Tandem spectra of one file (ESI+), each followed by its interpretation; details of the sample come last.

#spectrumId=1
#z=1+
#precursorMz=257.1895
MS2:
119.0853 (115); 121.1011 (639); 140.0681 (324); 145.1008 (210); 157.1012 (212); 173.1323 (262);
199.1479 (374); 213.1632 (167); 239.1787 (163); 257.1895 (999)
The ion is C18H25O+. Observed at 315 s.
Chance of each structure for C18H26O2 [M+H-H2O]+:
  CC(=O)C=CC=C(C)C=CC1=C(C)C(O)CCC1(C)C 0.15
  CC(=O)C=CC=C(C)C=CC1C(C)=CC(O)CC1(C)C 0.11
  something else 0.74
Peak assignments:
  119.0853 C9H11+
  121.1011 C9H13+
  145.1008 C11H13+
  157.1012 C12H13+
  173.1323 C13H17+ (loss of C5H8O)
  199.1479 C15H19+ (loss of C3H6O)
  213.1632 C16H21+ (loss of C2H4O)
  239.1787 C18H23+ (loss of H2O)
  257.1895 precursor

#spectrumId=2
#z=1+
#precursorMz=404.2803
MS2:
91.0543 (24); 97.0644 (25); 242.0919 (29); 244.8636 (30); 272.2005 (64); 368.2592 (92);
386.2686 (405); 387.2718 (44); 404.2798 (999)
Ion C24H38NO4+, likely [M+H]+ of C24H37NO4; structure open. Observed at 275 s.
Peak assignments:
  91.0543 C7H7+
  97.0644 C6H9O+
  272.2005 C18H26NO+
  368.2592 C24H34NO2+ (loss of 2 H2O)
  386.2686 C24H36NO3+ (loss of H2O)
  404.2798 precursor

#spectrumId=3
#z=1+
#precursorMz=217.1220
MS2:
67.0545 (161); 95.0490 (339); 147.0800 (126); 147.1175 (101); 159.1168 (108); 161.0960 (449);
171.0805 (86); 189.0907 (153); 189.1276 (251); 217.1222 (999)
The ion is C14H17O2+. Observed at 322 s.
Peak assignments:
  67.0545 C5H7+
  95.0490 C6H7O+
  147.0800 C10H11O+ (loss of C4H6O)
  147.1175 C11H15+ (loss of C3H2O2)
  159.1168 C12H15+ (loss of C2H2O2)
  161.0960 C11H13O+ (loss of C3H4O)
  171.0805 C12H11O+ (loss of C2H6O)
  189.0907 C12H13O2+ (loss of C2H4)
  189.1276 C13H17O+ (loss of CO)
  217.1222 precursor

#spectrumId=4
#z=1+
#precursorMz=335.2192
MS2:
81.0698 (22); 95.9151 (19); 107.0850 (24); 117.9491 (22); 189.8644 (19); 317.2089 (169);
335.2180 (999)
The ion is C18H32NaO4+. Observed at 245 s.
Peak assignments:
  81.0698 C6H9+
  107.0850 C8H11+
  317.2089 C18H30NaO3+ (loss of H2O)
  335.2180 precursor

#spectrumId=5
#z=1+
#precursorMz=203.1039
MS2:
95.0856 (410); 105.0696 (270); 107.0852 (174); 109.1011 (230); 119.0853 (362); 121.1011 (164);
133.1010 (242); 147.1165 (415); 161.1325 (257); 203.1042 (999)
The ion is C11H16NaO2+. Observed at 261 s.
Peak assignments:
  95.0856 C7H11+
  105.0696 C8H9+ (loss of C3H7NaO2)
  107.0852 C8H11+ (loss of C3H5NaO2)
  109.1011 C8H13+ (loss of C3H3NaO2)
  119.0853 C9H11+ (loss of C2H5NaO2)
  121.1011 C9H13+ (loss of C2H3NaO2)
  133.1010 C10H13+ (loss of CH3NaO2)
  203.1042 precursor

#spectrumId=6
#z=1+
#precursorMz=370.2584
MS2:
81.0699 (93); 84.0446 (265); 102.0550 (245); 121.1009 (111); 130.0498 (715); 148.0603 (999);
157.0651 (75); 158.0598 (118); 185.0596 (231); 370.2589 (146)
Ion C20H36NO5+, likely [M+H]+ of C20H35NO5; structure open. Class: Carboxylic acids and derivatives. Observed at 320 s.
Peak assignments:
  81.0699 C6H9+
  84.0446 C4H6NO+
  102.0550 C4H8NO2+
  121.1009 C9H13+
  130.0498 C5H8NO3+
  148.0603 C5H10NO4+
  157.0651 C11H9O+
  158.0598 C10H8NO+
  185.0596 C12H9O2+
  370.2589 precursor

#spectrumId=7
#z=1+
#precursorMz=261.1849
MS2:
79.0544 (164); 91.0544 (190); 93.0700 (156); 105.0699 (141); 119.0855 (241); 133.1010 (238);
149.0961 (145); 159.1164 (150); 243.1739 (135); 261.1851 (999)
The ion is C17H25O2+. Observed at 283 s.
Peak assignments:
  79.0544 C6H7+
  91.0544 C7H7+
  93.0700 C7H9+
  105.0699 C8H9+
  119.0855 C9H11+
  133.1010 C10H13+
  149.0961 C10H13O+
  159.1164 C12H15+
  243.1739 C17H23O+ (loss of H2O)
  261.1851 precursor

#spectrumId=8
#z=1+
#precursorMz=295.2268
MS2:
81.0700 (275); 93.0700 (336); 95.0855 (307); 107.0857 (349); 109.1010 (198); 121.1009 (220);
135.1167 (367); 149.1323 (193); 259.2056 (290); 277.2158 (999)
The ion is C18H31O3+. Observed at 226 s.
Peak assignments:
  81.0700 C6H9+
  93.0700 C7H9+
  95.0855 C7H11+
  107.0857 C8H11+
  109.1010 C8H13+
  121.1009 C9H13+
  135.1167 C10H15+
  149.1323 C11H17+
  259.2056 C18H27O+ (loss of 2 H2O)
  277.2158 C18H29O2+ (loss of H2O)

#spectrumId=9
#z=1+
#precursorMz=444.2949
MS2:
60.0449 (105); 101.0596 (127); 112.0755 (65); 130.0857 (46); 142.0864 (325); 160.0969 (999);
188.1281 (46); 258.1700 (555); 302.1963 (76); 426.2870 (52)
Best ion formula, uncertain: C23H42NO7+. Observed at 227 s.
Peak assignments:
  60.0449 C2H6NO+
  101.0596 C5H9O2+
  112.0755 C6H10NO+
  130.0857 C6H12NO2+
  142.0864 C7H12NO2+
  160.0969 C7H14NO3+
  188.1281 C9H18NO3+
  258.1700 C13H24NO4+
  302.1963 C15H28NO5+

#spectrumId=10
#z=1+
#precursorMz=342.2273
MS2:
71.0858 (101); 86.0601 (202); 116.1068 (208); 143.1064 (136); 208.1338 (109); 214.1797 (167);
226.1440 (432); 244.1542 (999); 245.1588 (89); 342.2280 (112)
Best ion formula, uncertain: C18H32NO5+. Observed at 247 s.
Peak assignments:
  71.0858 C5H11+
  86.0601 C4H8NO+
  116.1068 C6H14NO+
  143.1064 C8H15O2+
  208.1338 C12H18NO2+
  214.1797 C12H24NO2+
  226.1440 C12H20NO3+
  244.1542 C12H22NO4+ (loss of C6H10O)
  342.2280 precursor

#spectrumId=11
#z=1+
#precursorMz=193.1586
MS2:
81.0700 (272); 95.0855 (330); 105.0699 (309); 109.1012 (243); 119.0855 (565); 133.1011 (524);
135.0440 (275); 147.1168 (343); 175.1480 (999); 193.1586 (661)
The ion is C13H21O+. Observed at 249 s.
Peak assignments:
  81.0700 C6H9+
  95.0855 C7H11+ (loss of C6H10O)
  105.0699 C8H9+ (loss of C5H12O)
  109.1012 C8H13+ (loss of C5H8O)
  119.0855 C9H11+ (loss of C4H10O)
  133.1011 C10H13+ (loss of C3H8O)
  147.1168 C11H15+ (loss of C2H6O)
  175.1480 C13H19+ (loss of H2O)
  193.1586 precursor

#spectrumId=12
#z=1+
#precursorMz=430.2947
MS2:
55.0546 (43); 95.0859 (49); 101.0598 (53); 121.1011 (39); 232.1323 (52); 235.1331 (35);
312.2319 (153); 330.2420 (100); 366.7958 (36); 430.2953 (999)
Best ion formula, uncertain: C26H40NO4+. Observed at 285 s.
Peak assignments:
  55.0546 C4H7+
  95.0859 C7H11+
  101.0598 C5H9O2+
  121.1011 C9H13+
  232.1323 C14H18NO2+
  235.1331 C14H19O3+
  312.2319 C21H30NO+
  330.2420 C21H32NO2+
  430.2953 precursor

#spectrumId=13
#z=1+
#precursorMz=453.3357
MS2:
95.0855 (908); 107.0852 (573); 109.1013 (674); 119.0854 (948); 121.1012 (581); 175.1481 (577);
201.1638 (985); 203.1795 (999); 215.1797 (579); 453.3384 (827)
The ion is C30H45O3+. Class: Prenol lipids. Observed at 262 s.
Peak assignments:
  95.0855 C7H11+
  107.0852 C8H11+
  109.1013 C8H13+
  119.0854 C9H11+
  121.1012 C9H13+
  175.1481 C13H19+
  201.1638 C15H21+
  203.1795 C15H23+
  215.1797 C16H23+
  453.3384 precursor

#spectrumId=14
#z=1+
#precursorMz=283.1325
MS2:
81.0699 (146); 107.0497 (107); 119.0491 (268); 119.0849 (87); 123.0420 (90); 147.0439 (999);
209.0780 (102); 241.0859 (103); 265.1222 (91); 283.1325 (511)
The ion is C18H19O3+. Observed at 275 s.
Peak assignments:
  81.0699 C6H9+
  107.0497 C7H7O+
  119.0491 C8H7O+
  119.0849 C9H11+
  147.0439 C9H7O2+
  241.0859 C15H13O3+ (loss of C3H6)
  265.1222 C18H17O2+ (loss of H2O)
  283.1325 precursor

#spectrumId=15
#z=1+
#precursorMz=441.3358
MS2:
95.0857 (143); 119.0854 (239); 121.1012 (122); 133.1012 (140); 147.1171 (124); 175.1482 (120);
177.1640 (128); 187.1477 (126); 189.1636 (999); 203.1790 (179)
The ion is C29H45O3+. Observed at 261 s.
Peak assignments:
  95.0857 C7H11+
  119.0854 C9H11+
  121.1012 C9H13+
  133.1012 C10H13+
  147.1171 C11H15+
  175.1482 C13H19+
  177.1640 C13H21+
  187.1477 C14H19+
  189.1636 C14H21+
  203.1790 C15H23+

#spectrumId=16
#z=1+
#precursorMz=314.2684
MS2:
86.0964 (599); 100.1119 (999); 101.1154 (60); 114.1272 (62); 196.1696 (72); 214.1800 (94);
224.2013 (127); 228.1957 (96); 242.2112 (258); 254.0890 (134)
The ion is C18H36NO3+. Observed at 265 s.
Peak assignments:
  86.0964 C5H12N+
  100.1119 C6H14N+
  114.1272 C7H16N+
  196.1696 C12H22NO+
  214.1800 C12H24NO2+
  224.2013 C14H26NO+ (loss of C4H10O2)
  228.1957 C13H26NO2+ (loss of C5H10O)
  242.2112 C14H28NO2+ (loss of C4H8O)

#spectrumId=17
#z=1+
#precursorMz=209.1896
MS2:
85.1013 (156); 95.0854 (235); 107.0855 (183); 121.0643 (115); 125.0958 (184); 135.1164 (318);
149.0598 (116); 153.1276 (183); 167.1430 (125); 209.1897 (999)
The ion is C14H25O+. Observed at 316 s.
Peak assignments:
  85.1013 C6H13+
  95.0854 C7H11+
  107.0855 C8H11+
  125.0958 C8H13O+ (loss of C6H12)
  135.1164 C10H15+ (loss of C4H10O)
  153.1276 C10H17O+ (loss of C4H8)
  167.1430 C11H19O+ (loss of C3H6)
  209.1897 precursor

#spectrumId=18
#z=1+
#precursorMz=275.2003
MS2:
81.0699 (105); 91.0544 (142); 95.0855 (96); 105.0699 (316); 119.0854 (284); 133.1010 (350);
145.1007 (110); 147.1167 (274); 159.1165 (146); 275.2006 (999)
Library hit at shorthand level: FA 18:4;O | C18H28O3 | [M+H-H2O]+. The places of the oxygens and of any double bond are not determined. Observed at 308 s.
Peak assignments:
  81.0699 C6H9+
  91.0544 C7H7+
  95.0855 C7H11+
  105.0699 C8H9+
  119.0854 C9H11+
  133.1010 C10H13+
  145.1007 C11H13+
  147.1167 C11H15+
  159.1165 C12H15+
  275.2006 precursor

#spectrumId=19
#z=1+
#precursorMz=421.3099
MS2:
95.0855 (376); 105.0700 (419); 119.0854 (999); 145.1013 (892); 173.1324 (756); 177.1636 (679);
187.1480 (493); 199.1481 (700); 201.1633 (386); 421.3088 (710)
The ion is C29H41O2+. Observed at 284 s.
Peak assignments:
  95.0855 C7H11+
  105.0700 C8H9+
  119.0854 C9H11+
  145.1013 C11H13+
  173.1324 C13H17+
  177.1636 C13H21+
  187.1480 C14H19+
  199.1481 C15H19+
  201.1633 C15H21+
  421.3088 precursor

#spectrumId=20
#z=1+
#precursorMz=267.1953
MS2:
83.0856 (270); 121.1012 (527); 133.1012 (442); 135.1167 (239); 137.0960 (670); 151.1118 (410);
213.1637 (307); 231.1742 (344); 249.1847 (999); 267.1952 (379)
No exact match. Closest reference: FA 18:2;O3 ([M+H-2H2O]+ 293.2111), shifted by -26.0157 (-C2H2). Ion formula C16H27O3+. The link is tentative. Observed at 266 s.
Peak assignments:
  83.0856 C6H11+
  121.1012 C9H13+
  133.1012 C10H13+
  135.1167 C10H15+
  137.0960 C9H13O+
  151.1118 C10H15O+
  213.1637 C16H21+ (loss of 3 H2O)
  231.1742 C16H23O+ (loss of 2 H2O)
  249.1847 C16H25O2+ (loss of H2O)
  267.1952 precursor

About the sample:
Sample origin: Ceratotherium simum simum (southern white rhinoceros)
Mass spectrometer: Q Exactive
Extract: methanol-water (1:1)
Health: healthy
Method: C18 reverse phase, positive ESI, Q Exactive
Sex: female
Material: feces
Data set: SD Zoo - Rhino fecal samples 2019
Keywords: Rhino, fecal
